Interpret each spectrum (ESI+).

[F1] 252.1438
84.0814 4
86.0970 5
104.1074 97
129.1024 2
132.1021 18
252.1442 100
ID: Tentative composition C10H22NO6+. RT 37 s.
Annotated peaks: 86.0970 = C5H12N+ | 104.1074 = C5H14NO+ | 132.1021 = C6H14NO2+ | 252.1442 = C10H22NO6+ (precursor)

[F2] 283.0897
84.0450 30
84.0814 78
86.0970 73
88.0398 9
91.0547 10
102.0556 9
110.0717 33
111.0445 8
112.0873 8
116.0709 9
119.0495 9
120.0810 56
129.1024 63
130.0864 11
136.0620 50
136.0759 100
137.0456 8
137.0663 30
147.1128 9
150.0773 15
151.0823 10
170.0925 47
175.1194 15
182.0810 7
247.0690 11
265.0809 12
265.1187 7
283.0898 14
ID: Ion C10H16N2NaO6+, likely [M+Na]+ of C10H16N2O6; structure open. Likely class: Carboxylic acids and derivatives. Another ion of the same compound would help confirm this. RT 38 s.
Annotated peaks: 84.0450 = C4H6NO+ | 84.0814 = C5H10N+ | 86.0970 = C5H12N+ | 88.0398 = C3H6NO2+ | 91.0547 = C7H7+ | 102.0556 = C4H8NO2+ | 111.0445 = C6H7O2+ | 116.0709 = C5H10NO2+ | 119.0495 = C8H7O+ | 120.0810 = C8H10N+ | 129.1024 = C6H13N2O+ | 130.0864 = C6H12NO2+ | 136.0759 = C8H10NO+ | 137.0456 = C4H9O5+ | 147.1128 = C6H15N2O2+ | 182.0810 = C9H12NO3+ | 283.0898 = C10H16N2NaO6+ (precursor)

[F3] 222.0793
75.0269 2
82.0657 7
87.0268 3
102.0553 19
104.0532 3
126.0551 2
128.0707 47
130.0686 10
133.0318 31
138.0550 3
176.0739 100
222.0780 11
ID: Ion C8H16NO4S+, likely [M+H]+ of C8H15NO4S; structure open. Likely class: Carboxylic acids and derivatives. RT 51 s.
Candidates for C8H15NO4S [M+H]+, with the chance of each: 2-(1-carboxyethylamino)-4-methylsulfanylbutanoic acid, CSCCC(NC(C)C(=O)O)C(=O)O, p=0.49 | something else, p=0.51
Annotated peaks: 82.0657 = C5H8N+ | 102.0553 = C4H8NO2+ | 128.0707 = C6H10NO2+ | 130.0686 = C6H12NS+ | 133.0318 = C5H9O2S+ | 176.0739 = C7H14NO2S+ | 222.0780 = C8H16NO4S+ (precursor)

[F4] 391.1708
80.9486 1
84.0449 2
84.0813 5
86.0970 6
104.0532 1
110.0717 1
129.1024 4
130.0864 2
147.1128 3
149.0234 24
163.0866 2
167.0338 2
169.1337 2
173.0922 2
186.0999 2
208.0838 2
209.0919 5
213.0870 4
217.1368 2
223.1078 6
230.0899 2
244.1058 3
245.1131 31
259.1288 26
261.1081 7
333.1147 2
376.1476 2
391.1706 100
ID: Ion C16H27N2O9+, likely [M+H]+ of C16H26N2O9; structure open. RT 51 s.
Annotated peaks: 84.0449 = C4H6NO+ | 84.0813 = C5H10N+ | 86.0970 = C5H12N+ | 129.1024 = C6H13N2O+ | 130.0864 = C6H12NO2+ | 147.1128 = C6H15N2O2+ | 149.0234 = C8H5O3+ | 163.0866 = C9H11N2O+ | 167.0338 = C8H7O4+ | 169.1337 = C9H17N2O+ | 173.0922 = C7H13N2O3+ | 209.0919 = C10H13N2O3+ | 213.0870 = C9H13N2O4+ | 223.1078 = C11H15N2O3+ | 244.1058 = C10H16N2O5+• | 245.1131 = C10H17N2O5+ | 259.1288 = C11H19N2O5+ | 261.1081 = C10H17N2O6+ | 391.1706 = C16H27N2O9+ (precursor)

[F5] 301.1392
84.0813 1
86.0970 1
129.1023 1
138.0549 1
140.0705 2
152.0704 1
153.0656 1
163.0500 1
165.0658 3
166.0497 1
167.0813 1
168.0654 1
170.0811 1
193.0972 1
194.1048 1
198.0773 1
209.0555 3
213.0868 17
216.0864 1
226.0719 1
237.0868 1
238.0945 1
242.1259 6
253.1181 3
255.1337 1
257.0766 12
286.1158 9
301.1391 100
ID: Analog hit: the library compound | CCC=NC1=C(OC)C(=NCC(=O)O)CC(O)(CO)C1 | [M+H]+ | delta +15.9949 | +O. (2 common, 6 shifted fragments) That gives C13H20N2O6 ([M+H]+). The scaffold is a hypothesis. RT 53 s.
Annotated peaks: 138.0549 = C7H8NO2+ | 193.0972 = C10H13N2O2+ | 213.0868 = C9H13N2O4+ | 242.1259 = C11H18N2O4+• | 255.1337 = C12H19N2O4+ | 257.0766 = C10H13N2O6+ | 286.1158 = C12H18N2O6+• | 301.1391 = C13H21N2O6+ (precursor)

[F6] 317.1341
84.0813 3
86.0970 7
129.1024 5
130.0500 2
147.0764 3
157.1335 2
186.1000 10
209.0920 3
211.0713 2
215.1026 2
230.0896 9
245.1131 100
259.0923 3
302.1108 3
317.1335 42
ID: Ion C13H21N2O7+, likely [M+H]+ of C13H20N2O7; structure open. Likely class: Carboxylic acids and derivatives. RT 56 s.
Annotated peaks: 86.0970 = C5H12N+ | 129.1024 = C6H13N2O+ | 245.1131 = C10H17N2O5+ | 317.1335 = C13H21N2O7+ (precursor)

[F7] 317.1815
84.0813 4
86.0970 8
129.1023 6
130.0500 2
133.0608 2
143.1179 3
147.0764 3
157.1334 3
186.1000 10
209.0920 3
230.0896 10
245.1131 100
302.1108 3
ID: Ion C13H25N4O5+, likely [M+H]+ of C13H24N4O5; structure open. RT 57 s.
Annotated peaks: 84.0813 = C5H10N+ | 86.0970 = C5H12N+ | 129.1023 = C6H13N2O+ | 245.1131 = C10H17N2O5+

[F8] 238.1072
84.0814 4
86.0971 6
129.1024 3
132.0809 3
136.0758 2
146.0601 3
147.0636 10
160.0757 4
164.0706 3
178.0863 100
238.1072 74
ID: Ion C12H16NO4+, likely [M+H]+ of C12H15NO4; structure open. RT 61 s.
Annotated peaks: 86.0971 = C5H12N+ | 178.0863 = C10H12NO2+ | 238.1072 = C12H16NO4+ (precursor)

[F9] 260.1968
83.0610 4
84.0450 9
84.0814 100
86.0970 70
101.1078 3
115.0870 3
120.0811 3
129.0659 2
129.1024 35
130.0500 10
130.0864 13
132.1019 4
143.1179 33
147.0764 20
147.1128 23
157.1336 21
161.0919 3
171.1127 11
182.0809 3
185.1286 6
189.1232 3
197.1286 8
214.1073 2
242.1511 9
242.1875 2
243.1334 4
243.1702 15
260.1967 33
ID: Ion C12H26N3O3+, likely [M+H]+ of C12H25N3O3; structure open. Likely class: Carboxylic acids and derivatives. RT 62 s.
Candidates for C12H25N3O3 [M+H]+, with the chance of each: leucyllysine, CC(C)CC(N)C(=O)NC(CCCCN)C(=O)O, p=0.13 | isoleucyl-lysine, CCC(C)C(N)C(=O)NC(CCCCN)C(=O)O, p=0.04 | something else, p=0.83
Annotated peaks: 83.0610 = C4H7N2+ | 84.0450 = C4H6NO+ | 84.0814 = C5H10N+ | 86.0970 = C5H12N+ | 129.1024 = C6H13N2O+ | 130.0500 = C5H8NO3+ | 130.0864 = C6H12NO2+ | 143.1179 = C7H15N2O+ | 147.0764 = C5H11N2O3+ | 147.1128 = C6H15N2O2+ | 157.1336 = C8H17N2O+ | 171.1127 = C8H15N2O2+ | 185.1286 = C9H17N2O2+ | 197.1286 = C10H17N2O2+ | 243.1702 = C12H23N2O3+ | 260.1967 = C12H26N3O3+ (precursor)

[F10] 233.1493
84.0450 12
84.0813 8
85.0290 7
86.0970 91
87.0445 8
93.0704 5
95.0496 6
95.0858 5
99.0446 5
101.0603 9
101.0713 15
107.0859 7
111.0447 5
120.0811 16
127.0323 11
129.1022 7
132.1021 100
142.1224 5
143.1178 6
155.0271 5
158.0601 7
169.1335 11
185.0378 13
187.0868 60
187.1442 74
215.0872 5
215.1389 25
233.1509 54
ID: Ion C10H21N2O4+, likely [M+H]+ of C10H20N2O4; structure open. Likely class: Carboxylic acids and derivatives. RT 85 s.
Candidates for C10H20N2O4 [M+H]+, with the chance of each: Threonylleucine, CC(C)CC(NC(=O)C(N)C(C)O)C(=O)O, p=0.06 | Thr-Ile, CCC(C)C(NC(=O)C(N)C(C)O)C(=O)O, p=0.04 | something else, p=0.90
Annotated peaks: 84.0450 = C4H6NO+ | 84.0813 = C5H10N+ | 85.0290 = C4H5O2+ | 86.0970 = C5H12N+ | 87.0445 = C4H7O2+ | 93.0704 = C7H9+ | 95.0496 = C6H7O+ | 95.0858 = C7H11+ | 99.0446 = C5H7O2+ | 101.0603 = C5H9O2+ | 101.0713 = C4H9N2O+ | 107.0859 = C8H11+ | 111.0447 = C6H7O2+ | 120.0811 = C8H10N+ | 129.1022 = C6H13N2O+ | 132.1021 = C6H14NO2+ | 142.1224 = C8H16NO+ | 143.1178 = C7H15N2O+ | 169.1335 = C9H17N2O+ | 187.1442 = C9H19N2O2+ | 215.1389 = C10H19N2O3+ | 233.1509 = C10H21N2O4+ (precursor)

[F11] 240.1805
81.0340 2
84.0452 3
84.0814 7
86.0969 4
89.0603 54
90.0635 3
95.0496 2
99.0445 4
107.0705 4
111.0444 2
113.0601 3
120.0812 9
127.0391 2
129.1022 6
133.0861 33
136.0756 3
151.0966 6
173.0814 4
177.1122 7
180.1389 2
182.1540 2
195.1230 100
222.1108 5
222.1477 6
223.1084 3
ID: Ion C10H26NO5+, likely [M+NH4]+ of C10H22O5; structure open. Likely class: Organooxygen compounds. RT 97 s.
Candidates for C10H22O5 [M+NH4]+, with the chance of each: 3,6,9,12-Tetraoxatetradecan-1-ol, CCOCCOCCOCCOCCO, p=0.43 | something else, p=0.57
Annotated peaks: 89.0603 = C4H9O2+ | 99.0445 = C5H7O2+ | 107.0705 = C4H11O3+ | 151.0966 = C6H15O4+ | 177.1122 = C8H17O4+ | 195.1230 = C8H19O5+

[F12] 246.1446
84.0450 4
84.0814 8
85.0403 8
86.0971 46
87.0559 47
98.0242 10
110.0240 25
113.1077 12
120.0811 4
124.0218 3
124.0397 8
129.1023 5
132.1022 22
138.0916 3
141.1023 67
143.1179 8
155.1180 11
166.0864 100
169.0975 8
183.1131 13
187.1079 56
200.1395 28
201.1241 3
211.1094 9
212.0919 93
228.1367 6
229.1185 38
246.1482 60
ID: C10H19N3O4, [M+H]+: Asparaginyl-Isoleucine or an isomer (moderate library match). CCC(C)C(NC(=O)C(N)CC(N)=O)C(=O)O. Compound class: Organic acids and derivatives / Carboxylic acids and derivatives. RT 98 s.
Annotated peaks: 86.0971 = C5H12N+ | 87.0559 = C3H7N2O+ | 110.0240 = C5H4NO2+ | 113.1077 = C6H13N2+ | 132.1022 = C6H14NO2+ | 141.1023 = C7H13N2O+ | 143.1179 = C7H15N2O+ | 155.1180 = C8H15N2O+ | 166.0864 = C9H12NO2+ | 169.0975 = C8H13N2O2+ | 183.1131 = C9H15N2O2+ | 187.1079 = C8H15N2O3+ | 200.1395 = C9H18N3O2+ | 201.1241 = C9H17N2O3+ | 229.1185 = C10H17N2O4+

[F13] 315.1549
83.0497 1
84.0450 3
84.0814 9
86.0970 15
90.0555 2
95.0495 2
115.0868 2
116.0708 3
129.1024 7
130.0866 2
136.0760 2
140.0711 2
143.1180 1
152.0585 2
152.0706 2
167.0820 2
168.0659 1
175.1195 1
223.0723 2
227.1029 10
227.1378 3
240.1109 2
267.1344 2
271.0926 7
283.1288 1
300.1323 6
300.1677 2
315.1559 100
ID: Ion C14H23N2O6+; neutral C14H22N2O6, RDBE 5; structure open. RT 111 s.
Annotated peaks: 83.0497 = C5H7O+ | 84.0450 = C4H6NO+ | 84.0814 = C5H10N+ | 86.0970 = C5H12N+ | 90.0555 = C3H8NO2+ | 95.0495 = C6H7O+ | 115.0868 = C5H11N2O+ | 116.0708 = C5H10NO2+ | 129.1024 = C6H13N2O+ | 130.0866 = C6H12NO2+ | 136.0760 = C8H10NO+ | 140.0711 = C7H10NO2+ | 143.1180 = C7H15N2O+ | 152.0585 = C7H8N2O2+• | 152.0706 = C8H10NO2+ | 167.0820 = C8H11N2O2+ | 168.0659 = C8H10NO3+ | 227.1029 = C10H15N2O4+ | 240.1109 = C11H16N2O4+• | 267.1344 = C13H19N2O4+ | 271.0926 = C11H15N2O6+ | 283.1288 = C13H19N2O5+ | 300.1323 = C13H20N2O6+• | 315.1559 = C14H23N2O6+ (precursor)

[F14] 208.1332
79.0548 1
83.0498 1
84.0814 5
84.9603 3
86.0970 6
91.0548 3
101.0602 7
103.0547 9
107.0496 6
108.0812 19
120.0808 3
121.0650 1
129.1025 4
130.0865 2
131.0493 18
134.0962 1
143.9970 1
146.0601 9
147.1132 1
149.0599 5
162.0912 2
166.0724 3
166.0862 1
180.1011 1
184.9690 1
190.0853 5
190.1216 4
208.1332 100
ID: Ion formula C12H18NO2+; adduct and structure open. RT 115 s.
Annotated peaks: 79.0548 = C6H7+ | 83.0498 = C5H7O+ | 84.0814 = C5H10N+ | 86.0970 = C5H12N+ | 91.0548 = C7H7+ | 101.0602 = C5H9O2+ | 103.0547 = C8H7+ | 107.0496 = C7H7O+ | 108.0812 = C7H10N+ | 120.0808 = C8H10N+ | 121.0650 = C8H9O+ | 130.0865 = C6H12NO2+ | 131.0493 = C9H7O+ | 134.0962 = C9H12N+ | 146.0601 = C9H8NO+ | 149.0599 = C9H9O2+ | 162.0912 = C10H12NO+ | 166.0862 = C9H12NO2+ | 208.1332 = C12H18NO2+ (precursor)

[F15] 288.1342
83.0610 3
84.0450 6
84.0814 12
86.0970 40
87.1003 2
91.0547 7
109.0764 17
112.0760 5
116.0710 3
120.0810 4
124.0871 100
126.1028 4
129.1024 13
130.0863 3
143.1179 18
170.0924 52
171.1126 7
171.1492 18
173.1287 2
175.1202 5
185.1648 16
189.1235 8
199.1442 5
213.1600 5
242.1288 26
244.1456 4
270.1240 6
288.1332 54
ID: Ion formula C15H18N3O3+; adduct and structure open. Likely class: Carboxylic acids and derivatives. RT 128 s.
Annotated peaks: 84.0450 = C4H6NO+ | 84.0814 = C5H10N+ | 86.0970 = C5H12N+ | 91.0547 = C7H7+ | 109.0764 = C6H9N2+ | 112.0760 = C6H10NO+ | 124.0871 = C6H10N3+ | 126.1028 = C6H12N3+ | 129.1024 = C6H13N2O+ | 170.0924 = C7H12N3O2+ | 242.1288 = C14H16N3O+ | 244.1456 = C14H18N3O+ | 270.1240 = C15H16N3O2+ | 288.1332 = C15H18N3O3+ (precursor)

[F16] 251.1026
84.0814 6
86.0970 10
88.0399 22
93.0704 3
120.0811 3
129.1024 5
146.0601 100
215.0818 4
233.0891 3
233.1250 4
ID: Tentative composition C12H15N2O4+. RT 143 s.
Annotated peaks: 84.0814 = C5H10N+ | 88.0399 = C3H6NO2+ | 146.0601 = C9H8NO+ | 215.0818 = C12H11N2O2+

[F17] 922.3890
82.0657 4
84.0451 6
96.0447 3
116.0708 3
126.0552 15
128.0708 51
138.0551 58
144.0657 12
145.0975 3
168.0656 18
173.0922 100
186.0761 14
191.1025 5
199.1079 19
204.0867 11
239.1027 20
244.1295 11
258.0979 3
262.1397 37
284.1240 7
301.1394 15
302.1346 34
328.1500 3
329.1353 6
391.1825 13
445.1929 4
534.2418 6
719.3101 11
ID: [M+H]+ of C37H59N7O20. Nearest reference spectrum (NAG)(anNAM)-AemA, CC(=O)NC1C(OC2C3COC(O3)C(NC(C)=O)C2OC(C)C(=O)NC(C)C(=O)NC(CCC(=O)NC(CCCC(N)C(=O)O)C(=O)NC(C)C(=O)O)C(=O)O)OC(CO)C(O)C1O; the fit is partial, so an isomer is as likely. Class: Organic acids and derivatives > Carboxylic acids and derivatives. RT 144 s.
Annotated peaks: 116.0708 = C5H10NO2+ | 126.0552 = C6H8NO2+ | 128.0708 = C6H10NO2+ | 138.0551 = C7H8NO2+ | 144.0657 = C6H10NO3+ | 168.0656 = C8H10NO3+ | 173.0922 = C7H13N2O3+ | 186.0761 = C8H12NO4+ | 191.1025 = C7H15N2O4+ | 199.1079 = C9H15N2O3+ | 204.0867 = C8H14NO5+ | 239.1027 = C11H15N2O4+ | 244.1295 = C10H18N3O4+ | 258.0979 = C11H16NO6+ | 262.1397 = C10H20N3O5+ | 284.1240 = C12H18N3O5+ | 301.1394 = C13H21N2O6+ | 302.1346 = C12H20N3O6+ | 328.1500 = C14H22N3O6+ | 719.3101 = C29H47N6O15+

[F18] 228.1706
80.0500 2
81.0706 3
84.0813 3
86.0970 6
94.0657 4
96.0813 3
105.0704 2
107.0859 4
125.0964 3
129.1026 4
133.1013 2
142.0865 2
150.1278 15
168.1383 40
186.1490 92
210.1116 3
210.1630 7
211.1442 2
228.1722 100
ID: Tentative composition C11H22N3O2+. RT 155 s.
Annotated peaks: 86.0970 = C5H12N+ | 94.0657 = C6H8N+ | 129.1026 = C6H13N2O+ | 150.1278 = C10H16N+ | 168.1383 = C10H18NO+ | 186.1490 = C10H20NO2+ | 228.1722 = C11H22N3O2+ (precursor)

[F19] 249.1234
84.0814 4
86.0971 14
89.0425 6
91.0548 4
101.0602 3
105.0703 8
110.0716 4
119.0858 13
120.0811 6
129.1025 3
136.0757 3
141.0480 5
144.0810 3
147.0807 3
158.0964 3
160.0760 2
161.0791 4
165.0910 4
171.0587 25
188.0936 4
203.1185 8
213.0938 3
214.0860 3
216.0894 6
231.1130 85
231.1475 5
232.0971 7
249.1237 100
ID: Ion formula C13H17N2O3+; adduct and structure open. RT 155 s.
Annotated peaks: 84.0814 = C5H10N+ | 86.0971 = C5H12N+ | 91.0548 = C7H7+ | 105.0703 = C8H9+ | 119.0858 = C9H11+ | 120.0811 = C8H10N+ | 165.0910 = C10H13O2+ | 203.1185 = C12H15N2O+ | 231.1130 = C13H15N2O2+ | 232.0971 = C13H14NO3+ | 249.1237 = C13H17N2O3+ (precursor)

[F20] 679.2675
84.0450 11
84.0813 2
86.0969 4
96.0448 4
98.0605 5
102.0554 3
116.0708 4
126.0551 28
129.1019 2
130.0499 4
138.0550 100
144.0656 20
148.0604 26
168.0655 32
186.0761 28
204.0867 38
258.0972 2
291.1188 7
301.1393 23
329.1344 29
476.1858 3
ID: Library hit: (NAG)(anNAM)-Ae; C27H42N4O16; [M+H]+; CC(=O)NC1C(OC2C3COC(O3)C(NC(C)=O)C2OC(C)C(=O)NC(C)C(=O)NC(CCC(=O)O)C(=O)O)OC(CO)C(O)C1O. Stereochemistry is not determined. (Organic acids and derivatives > Carboxylic acids and derivatives). RT 160 s.
Annotated peaks: 84.0450 = C4H6NO+ | 96.0448 = C5H6NO+ | 98.0605 = C5H8NO+ | 102.0554 = C4H8NO2+ | 116.0708 = C5H10NO2+ | 126.0551 = C6H8NO2+ | 130.0499 = C5H8NO3+ | 138.0550 = C7H8NO2+ | 144.0656 = C6H10NO3+ | 148.0604 = C5H10NO4+ | 168.0655 = C8H10NO3+ | 186.0761 = C8H12NO4+ | 204.0867 = C8H14NO5+ HexNAc oxonium | 258.0972 = C11H16NO6+ | 291.1188 = C11H19N2O7+ | 301.1393 = C13H21N2O6+ | 329.1344 = C14H21N2O7+

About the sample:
Source given for the study: environmental samples
Mass spectrometer: Q Exactive
Study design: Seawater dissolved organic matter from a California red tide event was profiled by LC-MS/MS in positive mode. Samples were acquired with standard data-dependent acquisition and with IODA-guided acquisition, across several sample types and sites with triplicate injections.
Method: DDA acquisition, positive mode
Material: seawater dissolved organic matter
Title: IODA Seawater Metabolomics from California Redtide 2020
